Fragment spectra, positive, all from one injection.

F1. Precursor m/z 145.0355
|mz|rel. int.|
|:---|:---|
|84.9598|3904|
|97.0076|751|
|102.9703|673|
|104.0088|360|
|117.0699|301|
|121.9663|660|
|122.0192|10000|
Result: Not annotated. RT 74 s.

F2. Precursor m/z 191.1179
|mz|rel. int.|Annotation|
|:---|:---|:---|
|84.0809|645|C5H10N+|
|118.0653|184|C8H8N+ (loss of C3H7NO)|
|120.0810|201|C8H10N+ (loss of C3H5NO)|
|130.0651|159||
|130.1228|174||
|131.0856|186|C10H11+ (loss of CH4N2O)|
|144.0811|196|C10H10N+ (loss of CH5NO)|
|144.1381|166||
|145.0760|4104|C9H9N2+ (loss of C2H6O)|
|145.1004|270||
|146.0602|1558|C9H8NO+ (loss of C2H7N)|
|146.0963|244|C10H12N+ (loss of CH3NO)|
|148.0386|136||
|149.1079|177|C9H13N2+ (loss of C2H2O)|
|162.0548|159||
|162.0913|209|C10H12NO+ (loss of CH3N)|
|163.0868|558|C9H11N2O+ (loss of C2H4)|
|164.0693|176||
|172.1335|129||
|172.9420|190||
|174.0549|141||
|191.1179|10000|precursor|
Result: Ion formula C11H15N2O+; adduct and structure open. RT 33 s.

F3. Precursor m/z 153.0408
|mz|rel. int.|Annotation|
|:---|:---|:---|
|81.0448|1490|C4H5N2+ (loss of CN2O2)|
|106.0651|92||
|107.0490|94||
|108.0443|131||
|108.0808|157||
|109.0513|102||
|110.0348|3257|C4H4N3O+ (loss of HNCO)|
|110.0598|220||
|112.0214|133||
|113.0292|112||
|122.0712|1008||
|123.0790|362||
|124.0753|116||
|126.0547|114||
|128.0453|916||
|131.0190|90||
|133.0594|644||
|134.0600|282||
|135.0301|394|C5H3N4O+ (loss of H2O)|
|136.0141|384||
|144.0479|110||
|153.0407|10000|precursor|
Result: Ion C5H5N4O2+, likely [M+H]+ of C5H4N4O2; structure open. RT 21 s.
Chance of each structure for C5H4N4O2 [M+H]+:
  0.26 Oxypurinol, O=c1nc2[nH][nH]cc-2c(=O)[nH]1
  0.04 7,9-dihydro-3H-purine-2,8-dione, O=c1ncc2[nH]c(=O)[nH]c2[nH]1
  0.70 other

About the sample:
Organism: Mus musculus
Acquired on: Q Exactive
Study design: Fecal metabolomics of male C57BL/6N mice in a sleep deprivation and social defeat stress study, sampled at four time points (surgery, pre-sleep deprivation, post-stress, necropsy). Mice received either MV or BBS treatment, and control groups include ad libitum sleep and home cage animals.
Sleep: sleep deprivation
Strain: C57BL/6N
Method: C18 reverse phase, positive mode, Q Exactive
Treatment: MV
Time: pre sleep deprivation
Extract: methanol-water (1:1)
Material: stool
Latitude and longitude as deposited: 42.06 N, 87.67 W
Study: ONR Primary - Stool
MassIVE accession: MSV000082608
